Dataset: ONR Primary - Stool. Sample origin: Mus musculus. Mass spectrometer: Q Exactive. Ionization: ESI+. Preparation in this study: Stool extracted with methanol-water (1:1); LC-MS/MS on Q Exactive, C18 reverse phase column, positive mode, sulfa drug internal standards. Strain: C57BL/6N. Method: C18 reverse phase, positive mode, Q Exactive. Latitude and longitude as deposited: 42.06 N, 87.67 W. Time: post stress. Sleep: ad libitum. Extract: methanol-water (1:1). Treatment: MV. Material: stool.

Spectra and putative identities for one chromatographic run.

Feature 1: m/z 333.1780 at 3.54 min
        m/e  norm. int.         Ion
    333.177         100 C16H26N2NaO4+ (precursor)
    236.125          75 C11H19NNaO3+ (C5H7NO lost)
    218.115          11 C11H17NNaO2+
     70.065           6    C4H8N+
    237.128           2
    138.052           2
     84.081           2
     95.085           2
    131.085           1
     81.070           1
Interpretation: C16H26N2NaO4+; most likely C16H26N2O4 as [M+Na]+. No structure assigned.

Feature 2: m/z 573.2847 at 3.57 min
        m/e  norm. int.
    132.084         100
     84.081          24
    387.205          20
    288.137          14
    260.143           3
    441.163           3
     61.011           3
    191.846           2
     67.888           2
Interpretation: No confident match or formula.

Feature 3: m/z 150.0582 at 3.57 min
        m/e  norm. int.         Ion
     56.050         100 C3H6N+ (C2H6O2S lost)
    104.053          95 C4H10NS+ (CH2O2 lost)
    133.032          72 C5H9O2S+ (NH3 lost)
     61.011          41 C2H5S+ (C3H7NO2 lost)
    102.055          32 C4H8NO2+ (CH4S lost)
     93.070          26
     81.070          22
    105.070          18
    107.085          17
     79.054          13
Interpretation: Formula C5H11NO2S, ion [M+H]+. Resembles Methionine (CSCCC(N)C(=O)O) but not peak for peak; possibly an isomer. Belongs to Organic acids and derivatives > Carboxylic acids and derivatives.

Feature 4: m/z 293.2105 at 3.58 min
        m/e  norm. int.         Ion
    293.210         100 C18H29O3+ (precursor)
    123.080          62   C8H11O+
    151.112          59  C10H15O+
    275.200          57 C18H27O2+ (H2O lost)
     81.070          45     C6H9+
     95.085          36    C7H11+
    105.070          31     C8H9+
     95.049          28    C6H7O+
     67.055          27     C5H7+
     93.070          26     C7H9+
Interpretation: Composition C18H29O3+; not identified further. Likely class: Fatty Acyls.

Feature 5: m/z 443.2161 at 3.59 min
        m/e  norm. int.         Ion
    177.054         100  C10H9O3+
    267.170          31 C14H23N2O3+
    145.028          28   C9H5O2+
    250.144          13 C14H20NO3+
     72.081           7
    178.058           6
    137.059           3
    179.070           3 C10H11O3+
    115.086           2 C5H11N2O+
    268.175           2
Interpretation: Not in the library, but it fragments like Diferuloyl putrescine (COc1cc(C=CC(=O)NCCCCNC(=O)C=Cc2ccc(O)c(OC)c2)ccc1O) offset by +2.0157 = +H2. 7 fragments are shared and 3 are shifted. Likely C24H30N2O6, observed as [M+H]+. Probably two more hydrogens (a reduced form); the site is not known. The formula is firmer than the structure.

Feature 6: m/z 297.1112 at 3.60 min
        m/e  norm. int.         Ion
    133.065         100    C9H9O+
    297.111          22 C18H17O4+ (precursor)
    149.060          12   C9H9O2+
    165.054          10   C9H9O3+
    279.101           9 C18H15O3+ (H2O lost)
    105.070           6     C8H9+
    134.068           5
    107.049           4    C7H7O+
    123.044           4   C7H7O2+
    261.091           3 C18H13O2+ (2 H2O lost)
Interpretation: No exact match. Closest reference: Enterolactone, O=C1OCC(Cc2cccc(O)c2)C1Cc1cccc(O)c1 ([M+H-H2O]+ 281.1172), shifted by +15.9949 (+O). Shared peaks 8, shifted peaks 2. Ion formula C18H17O4+. Probably an extra oxygen (hydroxylated or oxidized form); the site is not known. The formula is firmer than the structure.

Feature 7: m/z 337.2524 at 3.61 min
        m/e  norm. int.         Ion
    209.132         100   C16H17+
    337.252          78 C24H33O+ (precursor)
    227.143          48  C16H19O+
    319.242          47 C24H31+ (H2O lost)
    210.136           9
     81.070           8     C6H9+
    183.117           8   C14H15+
     95.085           7    C7H11+
    199.148           6   C15H19+
    157.101           6   C12H13+
Interpretation: Ion formula probably C24H33O+.

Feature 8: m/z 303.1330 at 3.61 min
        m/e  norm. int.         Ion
    180.102         100 C10H14NO2+
    257.128          32 C15H17N2O2+ (CH2O2 lost)
    124.076          28  C7H10NO+
    285.123          18 C16H17N2O3+ (H2O lost)
    148.076           9  C9H10NO+
    303.132           6 C16H19N2O4+ (precursor)
    181.105           6
    229.134           5 C14H17N2O+ (C2H2O3 lost)
    120.081           5   C8H10N+
    119.086           5    C9H11+
Interpretation: C16H19N2O4+; most likely C16H18N2O4 as [M+H]+. No structure assigned.
Structure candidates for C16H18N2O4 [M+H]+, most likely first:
- C=CC1=C(C)C(=CC2=C(C)C(CCC(=O)O)C(=O)N2)NC1=O 0.17
- something else 0.83

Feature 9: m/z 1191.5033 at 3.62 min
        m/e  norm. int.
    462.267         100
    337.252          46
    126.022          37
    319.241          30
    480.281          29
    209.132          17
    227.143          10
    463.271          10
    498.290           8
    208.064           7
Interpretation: Not annotated.

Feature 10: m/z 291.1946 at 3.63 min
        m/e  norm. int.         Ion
    291.194         100 C18H27O3+ (precursor)
    273.185          34 C18H25O2+ (H2O lost)
    166.086          24
     81.070          21     C6H9+
    135.080          19   C9H11O+
    119.085          19    C9H11+
    149.096          18  C10H13O+
    107.049          16    C7H7O+
     93.070          16     C7H9+
    145.101          15   C11H13+
Interpretation: Composition C18H27O3+; not identified further.

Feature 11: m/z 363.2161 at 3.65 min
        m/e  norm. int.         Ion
    175.111         100  C12H15O+
    193.122          81 C12H17O2+
    363.216          54 C21H31O5+ (precursor)
    147.117          41   C11H15+
    345.206          40 C21H29O4+ (H2O lost)
    105.070          18     C8H9+
    119.085           9    C9H11+
    346.209           7
     81.070           6     C6H9+
     91.054           6     C7H7+
Interpretation: Composition C21H31O5+; not identified further.

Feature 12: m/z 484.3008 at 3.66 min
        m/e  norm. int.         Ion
    484.301         100 C24H42N3O7+ (precursor)
    110.071          51   C5H8N3+
    156.077          41 C6H10N3O2+
    438.295           9 C23H40N3O5+ (CH2O2 lost)
     95.060           5   C5H7N2+
    112.087           4  C5H10N3+
    158.118           3
     81.070           2     C6H9+
    121.101           2
     83.060           2   C4H7N2+
Interpretation: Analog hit: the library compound | CCCCCCCCCCCC(=O)NC(Cc1c[nH]cn1)C(=O)O | [M+H]+ | delta +146.0579 | +C6H10O4. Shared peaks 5, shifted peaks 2. That gives C24H41N3O7 ([M+H]+). The formula is firmer than the structure.

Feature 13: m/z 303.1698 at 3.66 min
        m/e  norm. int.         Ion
    180.102         100 C10H14NO2+
    150.091          43  C9H12NO+
    178.086          32 C10H12NO2+
    124.076          25  C7H10NO+
    126.091          24  C7H12NO+
    108.081          13   C7H10N+
    136.076          11  C8H10NO+
     83.086          10    C6H11+
    303.167           9 C17H23N2O3+ (precursor)
    119.086           9    C9H11+
Interpretation: Composition C17H23N2O3+; not identified further.

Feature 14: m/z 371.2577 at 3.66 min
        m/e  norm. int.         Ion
    353.247         100 C24H33O2+ (H2O lost)
    335.236          34 C24H31O+ (2 H2O lost)
    123.080          29   C8H11O+
     95.085          25    C7H11+
    211.148          25   C16H19+
    159.116          23   C12H15+
    157.101          20   C12H13+
     81.070          17     C6H9+
    107.085          17    C8H11+
    145.101          14   C11H13+
Interpretation: Composition C24H35O3+; not identified further. Likely class: Steroids and steroid derivatives.

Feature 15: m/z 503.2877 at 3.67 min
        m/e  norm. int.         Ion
    213.159         100 C11H21N2O2+
    116.070          59 C5H10NO2+
    241.155          53 C12H21N2O3+
    263.138          51 C14H19N2O3+
    120.081          34   C8H10N+
    169.133          33 C9H17N2O+
    112.112          18   C7H14N+
    148.004          17
     86.097          17   C5H12N+
    126.127           8   C8H16N+
Interpretation: Composition C26H39N4O6+; not identified further.

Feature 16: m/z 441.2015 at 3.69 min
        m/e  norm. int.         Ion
    177.054         100 C10H9O3+ feruloyl acylium
    265.154          28 C14H21N2O3+
    145.028          22   C9H5O2+
     84.081           3
    178.059           3
    241.105           2
     70.066           2
     81.070           2
    145.100           2
     72.081           2
Interpretation: Diferuloyl putrescine, COc1cc(C=CC(=O)NCCCCNC(=O)C=Cc2ccc(O)c(OC)c2)ccc1O; C24H28N2O6, [M+H]+. No standard was run. Likely class: Cinnamic acids and derivatives.
Structure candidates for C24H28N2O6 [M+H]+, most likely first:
- Diferuloyl putrescine, COc1cc(C=CC(=O)NCCCCNC(=O)C=Cc2ccc(O)c(OC)c2)ccc1O 0.94
- something else 0.06

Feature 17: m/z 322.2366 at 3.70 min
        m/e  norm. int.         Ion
    322.237         100 C19H32NO3+ (precursor)
     81.070          14     C6H9+
     95.085          12    C7H11+
     95.049          10    C6H7O+
    121.101           9    C9H13+
    261.148           5
     79.054           5     C6H7+
    119.085           5    C9H11+
    260.200           4 C17H26NO+ (C2H6O2 lost)
    147.117           4   C11H15+
Interpretation: Composition C19H32NO3+; not identified further.

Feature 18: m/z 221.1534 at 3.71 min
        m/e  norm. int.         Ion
    193.159         100 C13H21O+ (CO lost)
    221.154          60 C14H21O2+ (precursor)
    161.132          42 C12H17+ (C2H4O2 lost)
    119.085          24    C9H11+
    175.148          23 C13H19+ (CH2O2 lost)
    203.143          22 C14H19O+ (H2O lost)
    105.070          21     C8H9+
    133.101          21 C10H13+ (C4H8O2 lost)
     93.070          19     C7H9+
    185.132          16 C14H17+ (2 H2O lost)
Interpretation: Composition C14H21O2+; not identified further.
Structure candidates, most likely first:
- 1-oxacyclopentadeca-7,10,13-trien-2-one, O=C1CCCCC=CCC=CCC=CCO1 as [M+H]+ 0.06
- 1a,1b-dihomo-jasmonic acid, CCC=CCC1C(=O)CCC1CCCC(=O)O as [M+H-H2O]+ 0.06
- C=C1CCC=C(C)CCC2CC(=O)OCC12 as [M+H]+ 0.03
- something else 0.85

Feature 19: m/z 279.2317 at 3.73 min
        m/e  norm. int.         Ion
     81.070         100     C6H9+
     95.085         100    C7H11+
     67.054          92     C5H7+
    109.101          36    C8H13+
     84.081          28
    279.232          27 C18H31O2+ (precursor)
    121.101          25    C9H13+
     93.070          24     C7H9+
     79.054          22     C6H7+
    107.085          21    C8H11+
Interpretation: The ion is best explained as C18H31O2+.

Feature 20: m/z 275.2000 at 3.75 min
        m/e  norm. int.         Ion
    275.200         100 C18H27O2+ (precursor)
    133.101          23   C10H13+
    147.117          23   C11H15+
    105.070          21     C8H9+
    119.085          20    C9H11+
     91.054          16     C7H7+
    257.189          14 C18H25O+ (H2O lost)
     95.086          13    C7H11+
    145.100          12   C11H13+
     81.070          11     C6H9+
Interpretation: Composition C18H27O2+; not identified further. Likely class: Fatty Acyls.

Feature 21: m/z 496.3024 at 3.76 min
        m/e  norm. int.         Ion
    184.073         100 C5H15NO4P+
    104.107          23  C5H14NO+
     86.096          12   C5H12N+
    125.000           5  C2H6O4P+
     60.081           3
    478.295           3
    185.076           2
Interpretation: [M+H]+ of PC 15:0, C23H46NO8P.

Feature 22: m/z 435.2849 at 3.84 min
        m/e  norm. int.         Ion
     84.081         100   C5H10N+
    435.284          60 C24H39N2O5+ (precursor)
    123.055          25  C6H7N2O+
    124.039          22  C6H6NO2+
    306.243          12 C19H32NO2+
     82.065           9    C5H8N+
    288.193           8
    130.087           7 C6H12NO2+
     67.054           7     C5H7+
    128.071           7 C6H10NO2+
Interpretation: Composition C24H39N2O5+; not identified further.

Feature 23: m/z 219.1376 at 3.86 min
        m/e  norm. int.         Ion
    173.132         100 C13H17+ (CH2O2 lost)
    219.138          61 C14H19O2+ (precursor)
     81.070          27     C6H9+
    145.101          25 C11H13+ (C3H6O2 lost)
     93.070          21     C7H9+
     95.085          20    C7H11+
    131.085          19 C10H11+ (C4H8O2 lost)
    201.128          17 C14H17O+ (H2O lost)
    159.116          13 C12H15+ (C2H4O2 lost)
    105.070          11     C8H9+
Interpretation: C14H19O2+; most likely C14H18O2 as [M+H]+. No structure assigned.

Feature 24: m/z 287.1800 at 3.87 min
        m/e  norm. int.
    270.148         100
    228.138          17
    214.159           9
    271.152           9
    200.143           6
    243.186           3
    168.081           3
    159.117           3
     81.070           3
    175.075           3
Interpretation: Not annotated.

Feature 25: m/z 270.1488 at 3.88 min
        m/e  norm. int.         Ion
    211.075         100 C14H11O2+ (C3H9N lost)
    270.149          58 C17H20NO2+ (precursor)
    253.086          31
    228.138          27 C15H18NO+ (C2H2O lost)
    200.144          15 C14H18N+ (C3H2O2 lost)
    168.081           6  C12H10N+
     81.070           6     C6H9+
     95.085           6    C7H11+
    109.065           5    C7H9O+
    131.085           5   C10H11+
Interpretation: Composition C17H20NO2+; not identified further.

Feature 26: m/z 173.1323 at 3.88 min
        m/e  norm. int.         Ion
    173.132         100 C13H17+ (precursor)
    131.085          45 C10H11+ (C3H6 lost)
    150.015          37
    122.019          27
    145.101          26 C11H13+ (C2H4 lost)
    117.070          21 C9H9+ (C4H8 lost)
     67.055          21     C5H7+
    109.101          17 C8H13+ (C5H4 lost)
    145.065          15
    105.070          13 C8H9+ (C5H8 lost)
Interpretation: Composition C13H17+; not identified further.

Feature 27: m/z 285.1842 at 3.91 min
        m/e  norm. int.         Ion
    285.184         100 C19H25O2+ (precursor)
    239.179          46 C18H23+ (CH2O2 lost)
    211.149          23 C16H19+ (C3H6O2 lost)
    155.085          14   C12H11+
    183.117          11   C14H15+
    145.101          11   C11H13+
     95.085           6    C7H11+
     81.070           6     C6H9+
    213.164           5 C16H21+ (C3H4O2 lost)
    157.101           5   C12H13+
Interpretation: Composition C19H25O2+; not identified further.

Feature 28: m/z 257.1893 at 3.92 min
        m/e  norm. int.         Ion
    257.190         100 C18H25O+ (precursor)
    131.086          40   C10H11+
    145.101          36   C11H13+
    140.068          27
    211.148          26 C16H19+ (C2H6O lost)
    155.086          26   C12H11+
    239.179          13 C18H23+ (H2O lost)
    169.101          12 C13H13+ (C5H12O lost)
    157.101          10   C12H13+
    159.117          10 C12H15+ (C6H10O lost)
Interpretation: Composition C18H25O+; not identified further.

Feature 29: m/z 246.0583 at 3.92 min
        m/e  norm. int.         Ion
    246.058         100 C13H12NO2S+ (precursor)
    228.048          43 C13H10NOS+ (H2O lost)
    212.070          28 C13H10NO2+ (H2S lost)
    204.048          15 C11H10NOS+ (C2H2O lost)
     95.086           6
    185.134           6
    131.086           6   C10H11+
    119.085           5
    145.101           4
    187.148           4
Interpretation: C13H12NO2S+; most likely C13H11NO2S as [M+H]+. No structure assigned.

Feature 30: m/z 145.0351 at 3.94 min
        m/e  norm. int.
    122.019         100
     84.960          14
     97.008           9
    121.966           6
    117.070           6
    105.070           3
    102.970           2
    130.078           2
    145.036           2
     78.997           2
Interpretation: Unassigned.
